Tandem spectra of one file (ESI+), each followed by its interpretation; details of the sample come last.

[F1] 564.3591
87.0442 [9.6] "C4H7O2+" | 89.0598 [100.0] "C4H9O2+ (*CCOCCO)" | 131.0704 [4.7] "C6H11O3+" | 133.0859 [66.8] "C6H13O3+ (*CCOCCOCCO)" | 177.1122 [18.4] "C8H17O4+ (*CCOCCOCCOCCO)" | 547.3377 [5.5]
Interpretation: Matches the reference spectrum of dodecaethylene glycol. Formula C24H50O13, ion [M+NH4]+, structure OCCOCCOCCOCCOCCOCCOCCOCCOCCOCCOCCOCCO. Belongs to Organic oxygen compounds > Organooxygen compounds. Eluted at 4.5 min.

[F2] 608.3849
87.0442 [12.3] "C4H7O2+" | 89.0598 [100.0] "C4H9O2+" | 131.0704 [4.1] | 133.0860 [63.8] "C6H13O3+" | 177.1124 [17.6] "C8H17O4+" | 591.3574 [4.6]
Interpretation: C26H54O14, [M+NH4]+: HO-PEG13-OH or an isomer (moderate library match). OCCOCCOCCOCCOCCOCCOCCOCCOCCOCCOCCOCCOCCO. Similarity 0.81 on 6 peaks. Eluted at 4.6 min.

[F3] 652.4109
87.0441 [15.7] "C4H7O2+" | 89.0598 [100.0] "C4H9O2+" | 131.0703 [5.1] "C6H11O3+" | 133.0861 [65.9] "C6H13O3+" | 175.0964 [4.2] "C8H15O4+" | 177.1121 [15.1] "C8H17O4+"
Interpretation: [M+NH4]+ of C28H58O15. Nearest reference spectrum HO-PEG14-OH, OCCOCCOCCOCCOCCOCCOCCOCCOCCOCCOCCOCCOCCOCCO; the fit is partial, so an isomer is as likely. Eluted at 4.8 min.

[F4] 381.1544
157.1009 [24.0] "C12H13+" | 171.1171 [21.4] "C13H15+" | 173.0962 [21.5] "C12H13O+" | 183.1171 [17.7] "C14H15+" | 185.1326 [18.1] "C14H17+" | 201.0906 [24.2] "C13H13O2+" | 201.1275 [17.9] "C14H17O+" | 213.1276 [21.4] "C15H17O+" | 215.1069 [19.1] "C14H15O2+" | 229.1229 [29.4] "C15H17O2+" | 239.1069 [17.7] "C16H15O2+" | 243.1026 [22.0] "C15H15O3+" | 243.1383 [19.5] "C16H19O2+" | 253.1227 [21.0] "C17H17O2+" | 257.1183 [28.3] "C16H17O3+" | 271.1331 [37.2] "C17H19O3+" | 275.1279 [21.3] "C16H19O4+" | 285.1122 [18.8] "C17H17O4+ (C2H8O4 lost)" | 289.1433 [32.3] "C17H21O4+ (C2H4O4 lost)" | 299.1279 [39.6] "C18H19O4+ (CH6O4 lost)" | 303.1237 [19.9] "C17H19O5+ (C2H6O3 lost)" | 317.1388 [57.6] "C18H21O5+ (CH2O2 + H2O lost)" | 317.1750 [17.2] | 321.1346 [21.0] | 335.1498 [30.6] "C18H23O6+ (CH2O2 lost)" | 345.1333 [41.0] "C19H21O6+ (2 H2O lost)" | 363.1443 [60.7] "C19H23O7+ (H2O lost)" | 381.1534 [100.0] "precursor"
Interpretation: Ion C19H25O8+, likely [M+H]+ of C19H24O8; structure open. Eluted at 5.0 min.

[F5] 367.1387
159.1174 [19.9] "C12H15+" | 171.1169 [16.4] "C13H15+" | 175.1120 [17.2] "C12H15O+" | 185.1324 [16.0] "C14H17+" | 187.1116 [16.7] "C13H15O+" | 201.0915 [15.4] "C13H13O2+" | 211.1119 [14.7] "C15H15O+" | 213.1271 [16.8] "C15H17O+" | 215.1067 [22.8] "C14H15O2+" | 229.1217 [25.2] "C15H17O2+" | 231.1378 [16.9] "C15H19O2+" | 243.1026 [27.0] "C15H15O3+" | 243.1373 [23.2] "C16H19O2+" | 257.1168 [28.8] "C16H17O3+" | 257.1532 [19.3] | 261.1117 [18.1] "C15H17O4+" | 275.1276 [25.2] "C16H19O4+ (C2H4O4 lost)" | 285.1127 [26.7] "C17H17O4+ (CH6O4 lost)" | 285.1486 [29.3] | 303.1229 [49.7] "C17H19O5+ (CH2O2 + H2O lost)" | 303.1590 [28.4] | 313.1433 [15.0] | 321.1342 [29.5] "C17H21O6+ (CH2O2 lost)" | 331.1237 [24.8] | 331.1501 [26.8] | 349.1278 [44.8] "C18H21O7+ (H2O lost)" | 349.1655 [40.1] | 367.1372 [100.0] "precursor"
Interpretation: Ion C18H23O8+, likely [M+H]+ of C18H22O8; structure open. Eluted at 5.1 min.
Structure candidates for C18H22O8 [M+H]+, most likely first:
CC(O)c1oc(=O)cc2c1CC1OC(=O)C3(C)C(O)C(O)C(O)C2(C)C13 (in silico), p=0.09
Cc1c(C)c(CC(C(=O)O)C(=O)O)c(C)c(C)c1CC(C(=O)O)C(=O)O, p=0.06
CC(O)C1OC(=O)CC2=C1C(O)C1OC(=O)C3(C)C(O)C4OC4C2(C)C13, p=0.05
not listed, p=0.80

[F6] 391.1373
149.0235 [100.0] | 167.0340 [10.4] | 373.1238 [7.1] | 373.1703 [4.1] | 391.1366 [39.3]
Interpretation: No confident match or formula. Eluted at 5.1 min.

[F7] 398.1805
171.1169 [12.5] "C13H15+" | 173.0952 [11.6] | 183.1181 [10.8] | 229.1225 [16.9] "C15H17O2+" | 243.1387 [11.5] "C16H19O2+" | 253.1223 [12.2] "C17H17O2+" | 255.1358 [11.9] | 257.1166 [13.7] "C16H17O3+" | 271.1323 [24.5] "C17H19O3+" | 273.1493 [15.4] "C17H21O3+" | 275.1279 [22.3] "C16H19O4+" | 285.1129 [18.5] "C17H17O4+" | 289.1432 [30.3] "C17H21O4+" | 299.1283 [27.8] "C18H19O4+ (CH9NO4 lost)" | 303.1229 [20.0] "C17H19O5+ (C2H9NO3 lost)" | 317.1386 [55.6] "C18H21O5+ (CH7NO3 lost)" | 317.1747 [14.8] | 321.1338 [13.5] "C17H21O6+ (C2H7NO2 lost)" | 327.1222 [12.2] "C19H19O5+ (H9NO3 lost)" | 327.1585 [12.0] | 335.1491 [43.4] "C18H23O6+ (CH5NO2 lost)" | 345.1329 [44.8] "C19H21O6+ (2 H2O + NH3 lost)" | 345.1703 [20.4] | 357.1316 [33.4] | 363.1068 [11.3] | 363.1444 [100.0] "C19H23O7+ (H2O + NH3 lost)" | 363.1811 [14.3] | 381.1538 [63.0] "C19H25O8+ (NH3 lost)"
Interpretation: Ion C19H28NO8+, likely [M+NH4]+ of C19H24O8; structure open. Eluted at 5.2 min.

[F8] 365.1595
109.0647 [12.2] "C7H9O+" | 157.1015 [18.4] "C12H13+" | 159.0809 [13.8] "C11H11O+" | 161.0963 [13.7] "C11H13O+" | 171.1173 [18.7] "C13H15+" | 185.0962 [13.7] "C13H13O+" | 185.1326 [12.7] "C14H17+" | 199.1120 [15.8] "C14H15O+" | 213.1278 [18.2] "C15H17O+" | 217.0862 [13.0] "C13H13O3+" | 217.1222 [13.3] "C14H17O2+" | 227.1435 [14.3] "C16H19O+" | 241.1223 [18.5] "C16H17O2+" | 245.1171 [13.3] "C15H17O3+" | 255.1386 [29.5] "C17H19O2+" | 259.1334 [14.5] "C16H19O3+" | 273.1136 [12.4] | 273.1490 [24.4] "C17H21O3+ (C2H4O4 lost)" | 283.1330 [23.3] "C18H19O3+ (CH6O4 lost)" | 287.1283 [20.7] "C17H19O4+ (C2H6O3 lost)" | 301.1441 [50.3] "C18H21O4+ (CH2O2 + H2O lost)" | 319.1179 [14.1] "C17H19O6+ (C2H6O lost)" | 319.1540 [33.5] "C18H23O5+ (CH2O2 lost)" | 329.1388 [28.1] "C19H21O5+ (2 H2O lost)" | 329.1754 [13.7] | 347.1103 [21.2] | 347.1496 [65.8] "C19H23O6+ (H2O lost)" | 365.1590 [100.0] "precursor"
Interpretation: Ion C19H25O7+, likely [M+H]+ of C19H24O7; structure open. Eluted at 5.3 min.

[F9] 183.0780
98.9842 [100.0] "H4O4P+ (C6H12 lost)" | 113.9637 [4.1] | 127.0155 [36.8] "C2H8O4P+ (C4H8 lost)" | 155.0468 [11.8] "C4H12O4P+ (C2H4 lost)"
Interpretation: C6H15O4P, seen as [M+H]+; assigned to Triethyl phosphate, CCOP(=O)(OCC)OCC. Class: Organic phosphoric acids and derivatives. Eluted at 5.4 min.
Structure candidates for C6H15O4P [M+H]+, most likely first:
Triethyl phosphate, CCOP(=O)(OCC)OCC, p=0.98
not listed, p=0.02

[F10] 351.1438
159.1169 [14.8] "C12H15+" | 171.1172 [13.4] "C13H15+" | 173.0964 [16.9] "C12H13O+" | 175.1119 [12.7] "C12H15O+" | 185.0960 [14.8] "C13H13O+" | 185.1325 [12.7] "C14H17+" | 187.1117 [15.7] "C13H15O+" | 199.1117 [15.8] "C14H15O+" | 203.1066 [16.0] "C13H15O2+" | 213.1279 [15.4] "C15H17O+" | 217.1228 [15.9] "C14H17O2+" | 227.1432 [12.8] "C16H19O+" | 241.1218 [23.4] "C16H17O2+" | 243.1374 [12.8] "C16H19O2+" | 245.1185 [17.8] | 259.1333 [25.5] "C16H19O3+ (C2H4O4 lost)" | 269.1177 [18.1] "C17H17O3+ (CH6O4 lost)" | 273.1120 [19.9] "C16H17O4+ (C2H6O3 lost)" | 287.1284 [40.3] "C17H19O4+ (CH2O2 + H2O lost)" | 287.1644 [17.6] | 291.1228 [14.1] "C16H19O5+ (C2H4O2 lost)" | 305.1389 [28.7] "C17H21O5+ (CH2O2 lost)" | 305.1753 [13.5] | 315.1225 [22.0] "C18H19O5+ (2 H2O lost)" | 315.1603 [18.5] | 333.1335 [42.4] "C18H21O6+ (H2O lost)" | 333.1705 [24.0] | 351.1424 [100.0] "precursor"
Interpretation: Ion C18H23O7+, likely [M+H]+ of C18H22O7; structure open. Eluted at 5.4 min.

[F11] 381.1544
123.0807 [18.8] "C8H11O+" | 171.1172 [23.0] "C13H15+" | 185.1327 [18.0] "C14H17+" | 187.1121 [21.0] "C13H15O+" | 199.1120 [18.5] "C14H15O+" | 215.1069 [21.2] "C14H15O2+" | 229.1225 [27.2] "C15H17O2+" | 243.1383 [22.2] "C16H19O2+" | 253.1227 [19.5] "C17H17O2+" | 255.1381 [23.9] "C17H19O2+" | 257.1179 [25.7] "C16H17O3+" | 261.1131 [19.2] "C15H17O4+" | 271.1325 [28.5] "C17H19O3+" | 271.1678 [18.8] | 273.1490 [20.0] "C17H21O3+" | 285.1129 [26.2] "C17H17O4+ (C2H8O4 lost)" | 289.1438 [41.3] "C17H21O4+ (C2H4O4 lost)" | 299.1281 [40.4] "C18H19O4+ (CH6O4 lost)" | 299.1648 [28.9] | 303.1231 [25.0] "C17H19O5+ (C2H6O3 lost)" | 317.1388 [59.8] "C18H21O5+ (CH2O2 + H2O lost)" | 317.1747 [29.4] | 335.1490 [33.7] "C18H23O6+ (CH2O2 lost)" | 345.1335 [41.4] "C19H21O6+ (2 H2O lost)" | 345.1713 [21.8] | 363.1443 [54.2] "C19H23O7+ (H2O lost)" | 363.1816 [21.4] | 381.1527 [100.0] "precursor"
Interpretation: Ion C19H25O8+, likely [M+H]+ of C19H24O8; structure open. Eluted at 5.5 min.

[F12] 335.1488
145.1013 [13.6] "C11H13+" | 157.1012 [19.6] "C12H13+" | 159.1169 [13.2] "C12H15+" | 171.1168 [12.9] "C13H15+" | 173.0963 [16.0] "C12H13O+" | 185.0967 [12.9] "C13H13O+" | 185.1329 [15.5] "C14H17+" | 187.1123 [14.0] "C13H15O+" | 197.1323 [13.5] "C15H17+" | 201.1275 [14.7] "C14H17O+" | 203.1070 [12.6] "C13H15O2+" | 211.1115 [12.9] "C15H15O+" | 215.1070 [14.0] "C14H15O2+" | 225.1276 [16.1] "C16H17O+" | 227.1437 [13.2] "C16H19O+" | 229.1227 [18.5] "C15H17O2+" | 243.1385 [27.2] "C16H19O2+ (C2H4O4 lost)" | 253.1224 [12.7] "C17H17O2+ (CH6O4 lost)" | 257.1175 [16.9] "C16H17O3+ (C2H6O3 lost)" | 271.1335 [41.6] "C17H19O3+ (CH2O2 + H2O lost)" | 271.1695 [14.2] | 275.1282 [15.8] "C16H19O4+ (C2H4O2 lost)" | 289.1437 [38.4] "C17H21O4+ (CH2O2 lost)" | 299.1279 [19.0] "C18H19O4+ (2 H2O lost)" | 299.1652 [17.2] | 317.1392 [41.5] "C18H21O5+ (H2O lost)" | 317.1754 [17.5] | 335.1487 [100.0] "precursor"
Interpretation: Ion C18H23O6+, likely [M+H]+ of C18H22O6; structure open. Eluted at 5.6 min.

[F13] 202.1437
79.0544 [6.7] "C6H7+" | 83.0856 [10.9] "C6H11+" | 93.0699 [4.6] "C7H9+" | 97.1012 [33.5] "C7H13+" | 107.0855 [30.9] "C8H11+ (C2H9NO3 lost)" | 124.1121 [10.0] "C8H14N+ (C2H6O3 lost)" | 125.0961 [49.9] "C8H13O+ (C2H7NO2 lost)" | 135.0804 [24.6] "C9H11O+ (CH9NO2 lost)" | 142.1227 [13.1] "C8H16NO+ (C2H4O2 lost)" | 152.1070 [7.6] "C9H14NO+ (CH6O2 lost)" | 153.0910 [20.1] "C9H13O2+ (CH7NO lost)" | 170.1176 [100.0] "C9H16NO2+ (CH4O lost)"
Interpretation: Ion formula C10H20NO3+; adduct and structure open. Class: Fatty Acyls. Eluted at 5.6 min.

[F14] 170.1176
79.0544 [42.1] "C6H7+ (C3H9NO2 lost)" | 81.0701 [14.0] "C6H9+ (C3H7NO2 lost)" | 83.0857 [59.0] "C6H11+ (C3H5NO2 lost)" | 86.0601 [11.7] "C4H8NO+ (C5H8O lost)" | 93.0699 [18.4] "C7H9+ (C2H7NO2 lost)" | 97.1013 [100.0] "C7H13+ (C2H3NO2 lost)" | 100.0756 [7.3] "C5H10NO+ (C4H6O lost)" | 100.1121 [13.1] "C6H14N+ (C3H2O2 lost)" | 107.0856 [94.8] "C8H11+ (CH5NO2 lost)" | 109.1013 [9.2] "C8H13+ (CH3NO2 lost)" | 111.0807 [4.7] "C7H11O+ (C2H5NO lost)" | 117.0698 [5.9] "C9H9+ (2 H2O + NH3 lost)" | 124.1122 [53.9] "C8H14N+ (CH2O2 lost)" | 125.0962 [95.6] "C8H13O+ (CH3NO lost)" | 135.0805 [41.8] "C9H11O+ (H2O + NH3 lost)" | 142.1228 [30.3] "C8H16NO+ (CO lost)" | 152.1071 [9.3] "C9H14NO+ (H2O lost)" | 153.0911 [17.2] "C9H13O2+ (NH3 lost)" | 170.1177 [70.3] "precursor"
Interpretation: Ion formula C9H16NO2+; adduct and structure open. May be an in-source fragment. Eluted at 5.6 min.

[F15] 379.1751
135.0805 [23.8] "C9H11O+" | 171.1166 [21.9] "C13H15+" | 173.0963 [22.9] "C12H13O+" | 173.1328 [22.2] "C13H17+" | 183.1167 [25.4] "C14H15+" | 195.1168 [27.0] "C15H15+" | 197.1332 [25.3] "C15H17+" | 213.0917 [24.9] "C14H13O2+" | 229.1227 [21.6] "C15H17O2+" | 241.1225 [36.6] "C16H17O2+" | 255.1386 [29.0] "C17H19O2+" | 269.1179 [23.2] "C17H17O3+" | 269.1543 [30.4] "C18H21O2+" | 273.1123 [21.7] "C16H17O4+" | 273.1480 [23.2] "C17H21O3+" | 287.1285 [26.3] "C17H19O4+ (C3H8O3 lost)" | 287.1647 [22.1] "C18H23O3+ (C2H4O4 lost)" | 297.1487 [36.1] "C19H21O3+ (CH6O4 lost)" | 301.1439 [36.0] "C18H21O4+ (C2H6O3 lost)" | 315.1228 [40.8] "C18H19O5+ (C2H8O2 lost)" | 315.1596 [56.3] "C19H23O4+ (CH2O2 + H2O lost)" | 319.1559 [22.1] | 333.1339 [26.0] "C18H21O6+ (C2H6O lost)" | 333.1701 [40.2] "C19H25O5+ (CH2O2 lost)" | 343.1541 [52.9] "C20H23O5+ (2 H2O lost)" | 361.1256 [45.0] | 361.1648 [62.7] "C20H25O6+ (H2O lost)" | 379.1752 [100.0] "precursor"
Interpretation: Ion C20H27O7+, likely [M+H]+ of C20H26O7; structure open. Eluted at 5.6 min.

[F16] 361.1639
109.0652 [4.5] "C7H9O+" | 185.0967 [4.3] "C13H13O+" | 197.0968 [4.8] "C14H13O+" | 197.1333 [3.8] "C15H17+" | 209.1324 [5.5] "C16H17+" | 211.1130 [4.4] | 213.1277 [5.3] "C15H17O+" | 215.1072 [5.0] "C14H15O2+" | 221.1161 [3.8] | 223.1491 [4.0] "C17H19+" | 241.1229 [3.9] "C16H17O2+" | 241.1598 [3.8] "C17H21O+" | 255.1389 [7.2] "C17H19O2+" | 265.1233 [3.8] "C18H17O2+ (C2H8O4 lost)" | 269.1181 [5.0] "C17H17O3+ (C3H8O3 lost)" | 269.1539 [7.9] "C18H21O2+ (C2H4O4 lost)" | 283.1332 [7.2] "C18H19O3+ (C2H6O3 lost)" | 297.1487 [14.1] "C19H21O3+ (CH2O2 + H2O lost)" | 301.1439 [6.0] "C18H21O4+ (C2H4O2 lost)" | 307.1325 [3.8] "C20H19O3+ (3 H2O lost)" | 315.1231 [6.9] "C18H19O5+ (C2H6O lost)" | 315.1600 [13.2] "C19H23O4+ (CH2O2 lost)" | 317.1378 [4.5] "C18H21O5+ (C2H4O lost)" | 325.1429 [5.0] "C20H21O4+ (2 H2O lost)" | 343.1177 [6.5] | 343.1545 [17.5] "C20H23O5+ (H2O lost)" | 343.1908 [3.8] | 361.1636 [100.0] "precursor"
Interpretation: Ion formula probably C20H25O6+. Eluted at 5.7 min.

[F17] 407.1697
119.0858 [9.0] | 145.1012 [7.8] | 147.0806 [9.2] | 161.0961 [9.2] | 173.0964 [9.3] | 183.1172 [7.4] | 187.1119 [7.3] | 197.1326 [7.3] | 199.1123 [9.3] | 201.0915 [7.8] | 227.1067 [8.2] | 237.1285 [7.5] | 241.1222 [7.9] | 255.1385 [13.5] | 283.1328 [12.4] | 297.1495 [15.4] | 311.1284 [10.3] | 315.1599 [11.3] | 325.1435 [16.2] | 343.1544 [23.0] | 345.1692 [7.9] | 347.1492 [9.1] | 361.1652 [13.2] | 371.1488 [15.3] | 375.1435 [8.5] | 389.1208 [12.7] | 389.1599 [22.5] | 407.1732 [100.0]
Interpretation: No confident match or formula. Eluted at 5.7 min.

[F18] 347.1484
119.0858 [5.9] "C9H11+" | 131.0853 [8.1] "C10H11+" | 135.0804 [6.7] "C9H11O+" | 145.1014 [6.6] "C11H13+" | 157.1014 [10.1] "C12H13+" | 171.1170 [6.4] "C13H15+" | 181.1010 [6.8] "C14H13+" | 183.1174 [6.7] "C14H15+" | 185.0967 [5.9] "C13H13O+" | 195.1164 [8.7] "C15H15+" | 217.1226 [5.8] "C14H17O2+" | 227.1064 [6.6] "C15H15O2+" | 227.1437 [7.4] "C16H19O+" | 229.1231 [5.9] "C15H17O2+" | 241.1230 [9.2] "C16H17O2+" | 243.1383 [6.8] "C16H19O2+" | 255.1376 [16.2] "C17H19O2+ (C2H4O4 lost)" | 257.1523 [6.3] | 269.1180 [8.1] "C17H17O3+ (C2H6O3 lost)" | 283.1334 [15.0] "C18H19O3+ (CH2O2 + H2O lost)" | 283.1694 [8.8] | 301.1437 [21.9] "C18H21O4+ (CH2O2 lost)" | 301.1805 [12.3] | 311.1283 [6.1] "C19H19O4+ (2 H2O lost)" | 311.1641 [6.2] | 329.1393 [18.3] "C19H21O5+ (H2O lost)" | 329.1754 [12.4] | 347.1478 [100.0] "precursor"
Interpretation: Ion formula C19H23O6+; adduct and structure open. Eluted at 5.8 min.

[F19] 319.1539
107.0857 [13.4] "C8H11+" | 143.0859 [13.6] "C11H11+" | 145.1012 [10.7] "C11H13+" | 157.1015 [19.2] "C12H13+" | 159.0811 [11.3] "C11H11O+" | 159.1163 [11.8] "C12H15+" | 171.1173 [21.7] "C13H15+" | 173.0964 [13.0] "C12H13O+" | 185.1330 [17.8] "C14H17+" | 199.1114 [12.9] "C14H15O+" | 201.1271 [10.7] "C14H17O+" | 209.1331 [13.0] "C16H17+" | 213.0914 [12.6] "C14H13O2+" | 213.1273 [13.5] "C15H17O+" | 215.1075 [11.9] "C14H15O2+" | 217.1230 [11.7] "C14H17O2+" | 227.1069 [11.3] "C15H15O2+ (C3H8O3 lost)" | 227.1435 [20.9] "C16H19O+ (C2H4O4 lost)" | 241.1224 [13.0] "C16H17O2+ (C2H6O3 lost)" | 255.1383 [29.1] "C17H19O2+ (CH2O2 + H2O lost)" | 257.1538 [13.8] "C17H21O2+ (CH2O3 lost)" | 259.1338 [19.2] "C16H19O3+ (C2H4O2 lost)" | 273.1487 [36.5] "C17H21O3+ (CH2O2 lost)" | 283.1332 [14.7] "C18H19O3+ (2 H2O lost)" | 301.1085 [13.8] | 301.1438 [36.4] "C18H21O4+ (H2O lost)" | 301.1792 [11.1] | 319.1541 [100.0] "precursor"
Interpretation: Ion formula C18H23O5+; adduct and structure open. Eluted at 5.8 min.

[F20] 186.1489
81.0700 [6.7] "C6H9+" | 84.9597 [4.9] | 91.0543 [26.2] "C7H7+ (C3H13NO2 lost)" | 93.0700 [25.3] "C7H9+ (C3H11NO2 lost)" | 95.0856 [85.2] "C7H11+ (C3H9NO2 lost)" | 100.0758 [5.1] | 109.1012 [78.7] "C8H13+ (C2H7NO2 lost)" | 112.1120 [6.5] "C7H14N+ (C3H6O2 lost)" | 119.0856 [53.4] "C9H11+ (CH9NO2 lost)" | 124.1123 [3.9] "C8H14N+ (C2H6O2 lost)" | 126.0548 [6.0] | 134.0965 [17.1] | 136.1123 [8.2] "C9H14N+ (CH6O2 lost)" | 137.0962 [95.4] "C9H13O+ (CH7NO lost)" | 144.0656 [3.9] | 154.1227 [32.7] "C9H16NO+ (CH4O lost)" | 186.1489 [100.0] "precursor"
Interpretation: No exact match. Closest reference: gabapentin, NCC1(CC(=O)O)CCCCC1 ([M+H]+ 172.1332), shifted by +14.0157 (+CH2). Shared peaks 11, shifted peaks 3. That gives C10H19NO2 ([M+H]+). The link is tentative. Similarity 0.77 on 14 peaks. Eluted at 5.8 min.

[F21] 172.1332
81.0701 [5.4] "C6H9+ (C3H9NO2 lost)" | 83.0857 [4.8] "C6H11+ (C3H7NO2 lost)" | 95.0856 [7.2] "C7H11+ (C2H7NO2 lost)" | 109.1013 [100.0] "C8H13+ (CH5NO2 lost)" | 119.0856 [7.6] "C9H11+ (2 H2O + NH3 lost)" | 137.0962 [5.7] "C9H13O+ (H2O + NH3 lost)" | 148.9772 [5.0] | 155.1067 [10.1] "C9H15O2+ (NH3 lost)"
Interpretation: Ion C9H18NO2+, likely [M+NH4]+ of C9H14O2; structure open. Eluted at 5.8 min.

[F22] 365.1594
109.0650 [13.8] "C7H9O+" | 131.0856 [11.8] "C10H11+" | 145.1017 [14.5] "C11H13+" | 157.1016 [12.9] "C12H13+" | 171.1169 [12.5] "C13H15+" | 199.1118 [14.0] "C14H15O+" | 213.1282 [22.8] "C15H17O+" | 217.1229 [15.1] "C14H17O2+" | 227.1067 [13.0] "C15H15O2+" | 227.1434 [11.7] "C16H19O+" | 229.1222 [11.9] "C15H17O2+" | 241.1228 [13.1] "C16H17O2+" | 245.1176 [18.4] "C15H17O3+" | 255.1393 [29.2] | 257.1541 [12.7] "C17H21O2+" | 259.1317 [21.9] | 273.1489 [27.2] "C17H21O3+ (C2H4O4 lost)" | 283.1331 [17.8] "C18H19O3+ (CH6O4 lost)" | 287.1281 [17.0] "C17H19O4+ (C2H6O3 lost)" | 301.1439 [36.5] "C18H21O4+ (CH2O2 + H2O lost)" | 301.1795 [12.7] | 305.1393 [13.5] "C17H21O5+ (C2H4O2 lost)" | 319.1549 [33.3] "C18H23O5+ (CH2O2 lost)" | 329.1382 [31.9] "C19H21O5+ (2 H2O lost)" | 329.1748 [14.8] | 347.1495 [52.7] "C19H23O6+ (H2O lost)" | 347.1854 [17.0] | 365.1587 [100.0] "precursor"
Interpretation: Ion C19H25O7+, likely [M+H]+ of C19H24O7; structure open. Eluted at 5.9 min.

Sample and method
Source given for the study: environmental samples
MS platform: Q Exactive
Material: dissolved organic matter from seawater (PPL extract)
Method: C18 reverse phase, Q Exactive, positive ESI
Extract: solid phase extraction (PPL), methanol
Study: Lab ETNP 2017 and 2018
Keywords: DOM, marine metabolomes
Repository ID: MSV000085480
